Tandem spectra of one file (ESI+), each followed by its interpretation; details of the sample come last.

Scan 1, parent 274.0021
274.002, 100 C10H12NO2S3+ (precursor)
198.004, 18 C8H8NOS2+
225.999, 17 C9H8NO2S2+
183.989, 11 C7H6NOS2+
216.968, 11 C7H7NOS3+•
194.027, 11 C9H8NO2S+
227.006, 10 C9H9NO2S2+•
184.996, 9 C7H7NOS2+•
215.961, 9 C7H6NOS3+
229.976, 8 C8H8NOS3+
230.983, 8 C8H9NOS3+•
240.968, 8 C9H7NOS3+•
211.983, 7 C8H6NO2S2+
193.019, 7 C9H7NO2S+•
231.991, 7 C8H10NOS3+
199.010, 6
255.992, 6 C10H10NOS3+
164.016, 6 C8H6NOS+
165.024, 5 C8H7NOS+•
180.011, 5 C8H6NO2S+
258.980, 5 C9H9NO2S3+•
241.023, 4
Annotation: Tentative: 7-hydroxy-5,8-bis(methylsulanyl)-4H-1,4-benzothiazin-3-one (C10H11NO2S3, [M+H]+), S(C)c1cc(O)c(SC)c2c1NC(=O)CS2, or a close isomer. (Organoheterocyclic compounds / Benzothiazines). Eluted at 382 s.

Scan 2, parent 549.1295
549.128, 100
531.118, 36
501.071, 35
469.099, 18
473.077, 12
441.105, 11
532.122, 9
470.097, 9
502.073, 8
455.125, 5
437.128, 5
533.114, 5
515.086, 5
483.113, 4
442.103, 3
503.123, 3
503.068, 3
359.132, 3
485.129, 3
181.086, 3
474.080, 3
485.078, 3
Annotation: No confident match or formula. Eluted at 384 s.

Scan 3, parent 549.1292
549.129, 100 C21H19F2N8O8+ (precursor)
531.118, 32 C21H17F2N8O7+
501.072, 26 C19H11F2N8O7+
274.002, 15 C7H2F2N5O5+
469.100, 13 C19H14FN8O6+
473.077, 10
441.104, 9
532.121, 9
502.076, 7
470.098, 5
455.130, 4 C20H19N6O7+
437.128, 4
533.118, 4
483.116, 4
275.998, 4
515.087, 4 C20H13F2N8O7+
275.005, 3
503.070, 3
474.079, 3
503.125, 2 C20H17F2N8O6+
487.097, 2
442.108, 2
Annotation: Level 4: C21H18F2N8O8 | [M+H]+. Eluted at 382 s.

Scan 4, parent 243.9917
195.988, 100 C8H6NOS2+
243.992, 95 C9H10NOS3+ (precursor)
228.968, 29 C8H7NOS3+•
194.981, 17 C8H5NOS2+•
196.993, 13
166.986, 10
167.993, 8 C7H6NS2+
197.984, 6
Annotation: C9H10NOS3+; most likely C9H9NOS3 as [M+H]+. No structure assigned. Likely class: Benzothiazoles. Estimated probability 0.98. Eluted at 439 s.
Possible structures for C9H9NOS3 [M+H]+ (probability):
CSc1c(O)cc2scnc2c1SC (in silico), p=0.07
CSc1nc2ccc(O)c(SC)c2s1 (in silico), p=0.04
none of these, p=0.89

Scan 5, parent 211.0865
211.086, 100 C13H11N2O+ (precursor)
169.076, 57 C11H9N2+
193.076, 51 C13H9N2+
167.060, 11 C11H7N2+
194.079, 7
170.079, 6
168.067, 4
115.054, 4
192.068, 3
166.065, 2 C12H8N+
140.050, 2
Annotation: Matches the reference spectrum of 1-acetyl beta carboline. Formula C13H10N2O, ion [M+H]+, structure CC(=O)c1nccc2c1[nH]c1ccccc12. Eluted at 426 s.

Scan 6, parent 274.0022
274.002, 100 C10H12NO2S3+ (precursor)
255.992, 71 C10H10NOS3+
240.969, 50 C9H7NOS3+•
184.996, 19 C7H7NOS2+•
231.992, 17 C8H10NOS3+
216.968, 17 C7H7NOS3+•
198.005, 16 C8H8NOS2+
183.989, 13 C7H6NOS2+
239.961, 12 C9H6NOS3+
215.961, 11 C7H6NOS3+
256.995, 10
230.984, 10 C8H9NOS3+•
181.002, 9 C8H7NS2+•
212.974, 7 C8H7NS3+•
178.986, 7
227.007, 7
207.989, 6 C9H6NOS2+
241.971, 6
225.999, 6 C9H8NO2S2+
257.988, 6
206.981, 5
195.989, 5 C8H6NOS2+
Annotation: 7-hydroxy-5,8-bis(methylsulanyl)-4H-1,4-benzothiazin-3-one, C10H11NO2S3, [M+H]+, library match (level 2). SMILES CSc1c(O)cc(SC)c2c1SCC(=O)N2. Eluted at 369 s.

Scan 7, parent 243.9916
195.988, 100 C8H6NOS2+
243.992, 91 C9H10NOS3+ (precursor)
228.968, 30 C8H7NOS3+•
194.980, 18 C8H5NOS2+•
196.992, 11
166.985, 10 C7H5NS2+•
167.993, 7 C7H6NS2+
197.984, 6
Annotation: C9H10NOS3+; most likely C9H9NOS3 as [M+H]+. No structure assigned. Likely class: Benzothiazoles. Estimated probability 0.98. Eluted at 442 s.
Possible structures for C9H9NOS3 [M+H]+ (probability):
CSc1c(O)cc2scnc2c1SC (in silico), p=0.07
CSc1nc2ccc(O)c(SC)c2s1 (in silico), p=0.04
none of these, p=0.89

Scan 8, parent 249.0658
249.066, 100 C15H9N2O2+ (precursor)
130.029, 37
221.070, 11 C14H9N2O+
130.065, 5
146.024, 4
Annotation: Tryptanthrin, O=C1c2ccccc2-n2c1nc1ccccc1c2=O; C15H8N2O2, [M+H]+. No standard was run. Likely class: Diazanaphthalenes. Estimated probability 0.95. Eluted at 450 s.
Possible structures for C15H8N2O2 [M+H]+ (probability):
Tryptanthrin, O=C1c2ccccc2-n2c1nc1ccccc1c2=O, p=0.95
none of these, p=0.05

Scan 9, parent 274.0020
274.002, 100 C10H12NO2S3+ (precursor)
198.004, 16 C8H8NOS2+
225.998, 14 C9H8NO2S2+
216.968, 12 C7H7NOS3+•
184.996, 9 C7H7NOS2+•
227.007, 9 C9H9NO2S2+•
231.991, 9 C8H10NOS3+
183.988, 9 C7H6NOS2+
194.027, 7 C9H8NO2S+
215.961, 7 C7H6NOS3+
211.983, 7 C8H6NO2S2+
255.992, 6 C10H10NOS3+
230.984, 6 C8H9NOS3+•
199.011, 5 C8H9NOS2+•
193.019, 5 C9H7NO2S+•
240.969, 5 C9H7NOS3+•
229.977, 5 C8H8NOS3+
258.978, 5 C9H9NO2S3+•
164.017, 4
180.011, 4 C8H6NO2S+
182.981, 4 C7H5NOS2+•
165.023, 4 C8H7NOS+•
Annotation: Tentative: 7-hydroxy-5,8-bis(methylsulanyl)-4H-1,4-benzothiazin-3-one (C10H11NO2S3, [M+H]+), CSc1cc(O)c(SC)c2c1NC(=O)CS2, or a close isomer. Eluted at 383 s.

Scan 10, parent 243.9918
213.945, 100 C7H4NOS3+
243.992, 84 C9H10NOS3+ (precursor)
228.968, 51 C8H7NOS3+•
214.948, 10
215.941, 10
185.950, 10 C6H4NS3+
196.996, 7
152.016, 6 C7H6NOS+
181.973, 6 C7H4NOS2+
229.971, 5
230.964, 5
Annotation: C9H10NOS3+; most likely C9H9NOS3 as [M+H]+. No structure assigned. Estimated probability 0.99. Eluted at 411 s.
Possible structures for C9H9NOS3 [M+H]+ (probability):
CSc1nc2ccc(O)c(SC)c2s1 (in silico), p=0.08
CSc1cc(O)c2nc(SC)sc2c1 (in silico), p=0.05
CSc1nc2c(SC)cc(O)cc2s1 (in silico), p=0.03
none of these, p=0.84

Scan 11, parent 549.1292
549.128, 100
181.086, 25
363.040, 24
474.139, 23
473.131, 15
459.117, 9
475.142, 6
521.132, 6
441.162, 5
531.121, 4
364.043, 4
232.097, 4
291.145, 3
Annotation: No confident match or formula. Eluted at 415 s.

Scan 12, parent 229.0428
144.044, 100 C9H6NO+
86.006, 24 C3H4NS+
229.043, 15 C12H9N2OS+ (precursor)
116.049, 9 C8H6N+
145.048, 8
Annotation: C12H9N2OS+; most likely C12H8N2OS as [M+H]+. No structure assigned. Likely class: Indoles and derivatives. Estimated probability 1.00. Eluted at 457 s.
Possible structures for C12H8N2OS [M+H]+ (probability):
Indothiazinone, O=C(c1nccs1)c1c[nH]c2ccccc12, p=0.30
O=C(c1cncs1)c1c[nH]c2ccccc12 (in silico), p=0.06
none of these, p=0.64

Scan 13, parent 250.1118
182.049, 100 C6H8N5S+
250.112, 71 C11H16N5S+ (precursor)
134.046, 49 C5H4N5+
165.023, 17 C6H5N4S+
183.051, 9
194.050, 8 C7H8N5S+
167.026, 5
Annotation: C11H16N5S+; most likely C11H15N5S as [M+H]+. No structure assigned. Likely class: Imidazopyrimidines. Estimated probability 0.98. Eluted at 400 s.
Possible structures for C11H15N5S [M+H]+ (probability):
N-(3-methylbut-2-enyl)-2-methylsulfanyl-7H-purin-6-amine, CSc1nc(NCC=C(C)C)c2[nH]cnc2n1, p=0.34
none of these, p=0.66

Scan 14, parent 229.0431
144.044, 100 C9H6NO+
86.005, 22 C3H4NS+
229.042, 14 C12H9N2OS+ (precursor)
116.049, 9 C8H6N+
145.048, 8
Annotation: C12H9N2OS+; most likely C12H8N2OS as [M+H]+. No structure assigned. Likely class: Indoles and derivatives. Estimated probability 1.00. Eluted at 458 s.
Possible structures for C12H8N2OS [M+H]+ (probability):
Indothiazinone, O=C(c1nccs1)c1c[nH]c2ccccc12, p=0.30
O=C(c1cncs1)c1c[nH]c2ccccc12 (in silico), p=0.06
none of these, p=0.64

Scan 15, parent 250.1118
182.050, 100 C6H8N5S+
250.112, 66 C11H16N5S+ (precursor)
134.046, 48 C5H4N5+
165.023, 14 C6H5N4S+
183.051, 10
194.049, 9 C7H8N5S+
167.025, 5
135.046, 4
Annotation: C11H16N5S+; most likely C11H15N5S as [M+H]+. No structure assigned. Likely class: Imidazopyrimidines. Estimated probability 0.98. Eluted at 398 s.
Possible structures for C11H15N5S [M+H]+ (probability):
N-(3-methylbut-2-enyl)-2-methylsulfanyl-7H-purin-6-amine, CSc1nc(NCC=C(C)C)c2[nH]cnc2n1, p=0.34
none of these, p=0.66

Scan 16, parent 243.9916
213.945, 100 C7H4NOS3+
243.992, 81 C9H10NOS3+ (precursor)
228.968, 54 C8H7NOS3+•
185.950, 12 C6H4NS3+
215.941, 11
214.947, 10
194.027, 8
196.996, 7
181.972, 7 C7H4NOS2+
152.016, 6 C7H6NOS+
229.970, 5
230.963, 5
120.081, 5 C8H10N+
164.017, 4 C8H6NOS+
Annotation: C9H10NOS3+; most likely C9H9NOS3 as [M+H]+. No structure assigned. Estimated probability 0.99. Eluted at 410 s.
Possible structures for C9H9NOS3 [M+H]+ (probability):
CSc1nc2ccc(O)c(SC)c2s1 (in silico), p=0.08
CSc1cc(O)c2nc(SC)sc2c1 (in silico), p=0.05
CSc1nc2c(SC)cc(O)cc2s1 (in silico), p=0.03
none of these, p=0.84

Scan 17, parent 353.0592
144.044, 100 C9H6NO+
353.059, 60 C18H13N2O4S+ (precursor)
217.990, 49
236.001, 47 C10H6NO4S+
189.996, 28
164.017, 24 C8H6NOS+
210.022, 22 C9H8NO3S+
192.011, 21 C9H6NO2S+
254.012, 15
145.048, 9
307.055, 8 C17H11N2O2S+
208.007, 7 C9H6NO3S+
237.004, 5
116.050, 4 C8H6N+
134.006, 4 C7H4NS+
Annotation: C18H13N2O4S+; most likely C18H12N2O4S as [M+H]+. No structure assigned. Likely class: Indoles and derivatives. Estimated probability 0.99. Eluted at 470 s.

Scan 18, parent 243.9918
213.945, 100 C7H4NOS3+
243.992, 83 C9H10NOS3+ (precursor)
228.968, 52 C8H7NOS3+•
194.026, 16
242.030, 12
215.942, 10
185.950, 10 C6H4NS3+
120.081, 9 C8H10N+
196.997, 9
152.016, 8 C7H6NOS+
229.971, 8
214.947, 7
181.974, 6
154.074, 5
Annotation: C9H10NOS3+; most likely C9H9NOS3 as [M+H]+. No structure assigned. Estimated probability 0.97. Eluted at 408 s.
Possible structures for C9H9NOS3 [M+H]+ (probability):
CSc1nc2ccc(O)c(SC)c2s1 (in silico), p=0.08
CSc1cc(O)c2nc(SC)sc2c1 (in silico), p=0.05
CSc1nc2c(SC)cc(O)cc2s1 (in silico), p=0.03
none of these, p=0.84

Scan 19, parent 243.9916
195.988, 100 C8H6NOS2+
243.992, 90 C9H10NOS3+ (precursor)
228.968, 33 C8H7NOS3+•
194.981, 17 C8H5NOS2+•
196.992, 13
166.986, 11 C7H5NS2+•
167.993, 8 C7H6NS2+
197.985, 6
Annotation: C9H10NOS3+; most likely C9H9NOS3 as [M+H]+. No structure assigned. Likely class: Benzothiazoles. Estimated probability 0.98. Eluted at 440 s.
Possible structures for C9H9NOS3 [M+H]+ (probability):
CSc1c(O)cc2scnc2c1SC (in silico), p=0.07
CSc1nc2ccc(O)c(SC)c2s1 (in silico), p=0.04
none of these, p=0.89

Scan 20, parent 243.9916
213.945, 100 C7H4NOS3+
243.991, 92 C9H10NOS3+ (precursor)
228.968, 54 C8H7NOS3+•
185.950, 11 C6H4NS3+
214.947, 10
215.941, 9
196.996, 7
181.973, 7 C7H4NOS2+
229.971, 5
152.016, 5 C7H6NOS+
230.964, 5
164.016, 5 C8H6NOS+
195.988, 4 C8H6NOS2+
Annotation: C9H10NOS3+; most likely C9H9NOS3 as [M+H]+. No structure assigned. Estimated probability 0.99. Eluted at 425 s.
Possible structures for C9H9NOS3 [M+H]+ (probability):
CSc1nc2ccc(O)c(SC)c2s1 (in silico), p=0.08
CSc1cc(O)c2nc(SC)sc2c1 (in silico), p=0.05
CSc1nc2c(SC)cc(O)cc2s1 (in silico), p=0.03
none of these, p=0.84

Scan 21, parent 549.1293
274.003, 100
549.130, 61 C18H20F3N8O9+ (precursor)
231.992, 30
275.999, 24
531.119, 21 C18H18F3N8O8+
275.005, 21
501.073, 20
469.100, 10 C16H15F2N8O7+
233.988, 7 C6H4NO9+
473.078, 7 C15H12F3N8O7+
232.992, 7
441.105, 6
532.122, 5
198.006, 5
470.099, 4
Annotation: C18H20F3N8O9+ fits the precursor and fragments; [M+H]+ of C18H19F3N8O9. Structure not assigned. Eluted at 377 s.

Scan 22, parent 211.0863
211.086, 100 C13H11N2O+ (precursor)
169.076, 63 C11H9N2+
193.076, 51 C13H9N2+
167.060, 12 C11H7N2+
194.079, 7
170.079, 7
168.067, 5
115.054, 4
192.068, 4
166.065, 3 C12H8N+
Annotation: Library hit: 1-acetyl beta carboline; C13H10N2O; [M+H]+; n1ccc2c([nH]c3ccccc32)c1C(C)=O. Belongs to Harmala alkaloids. Eluted at 428 s.

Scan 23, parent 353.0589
144.044, 100 C9H6NO+
353.059, 70 C18H13N2O4S+ (precursor)
236.001, 52 C10H6NO4S+
217.991, 46
189.996, 24
210.022, 24 C9H8NO3S+
192.011, 20 C9H6NO2S+
164.016, 14 C8H6NOS+
254.012, 12
145.049, 9
208.007, 7 C9H6NO3S+
218.995, 5
237.004, 5
134.006, 5 C7H4NS+
Annotation: C18H13N2O4S+; most likely C18H12N2O4S as [M+H]+. No structure assigned. Likely class: Indoles and derivatives. Estimated probability 0.99. Eluted at 460 s.

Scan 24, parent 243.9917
243.992, 100 C9H10NOS3+ (precursor)
213.945, 72 C7H4NOS3+
228.968, 41 C8H7NOS3+•
195.988, 9 C8H6NOS2+
185.950, 8 C6H4NS3+
196.996, 7
214.947, 6
215.941, 6
152.016, 5 C7H6NOS+
230.964, 4
181.973, 4 C7H4NOS2+
194.980, 4
164.016, 4 C8H6NOS+
229.971, 4
Annotation: C9H10NOS3+; most likely C9H9NOS3 as [M+H]+. No structure assigned. Estimated probability 0.99. Eluted at 426 s.
Possible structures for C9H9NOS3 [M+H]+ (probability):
CSc1nc2ccc(O)c(SC)c2s1 (in silico), p=0.08
CSc1cc(O)c2nc(SC)sc2c1 (in silico), p=0.05
CSc1nc2c(SC)cc(O)cc2s1 (in silico), p=0.03
none of these, p=0.84

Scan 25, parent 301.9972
255.992, 100 C10H10NOS3+
222.004, 85 C10H8NOS2+
208.996, 28 C9H7NOS2+•
210.004, 24 C9H8NOS2+
301.996, 18 C11H12NO3S3+ (precursor)
283.986, 18 C11H10NO2S3+
223.010, 17
240.968, 16 C9H7NOS3+•
256.993, 12
179.994, 12 C8H6NS2+
207.988, 12 C9H6NOS2+
257.989, 11
212.020, 11 C9H10NOS2+
190.032, 7 C10H8NOS+
164.016, 7 C8H6NOS+
194.008, 5 C9H8NS2+
167.994, 5
Annotation: C11H12NO3S3+; most likely C11H11NO3S3 as [M+H]+. No structure assigned. Estimated probability 0.98. Eluted at 396 s.

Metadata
Source: Burkholderia
Mass spectrometer: impact
Run details: strain: Burkholderia cenocepacia J2315; time: 48 h; medium: LB; extract: ethyl acetate
Title: Burkholderia trimethoprim LB
Accession: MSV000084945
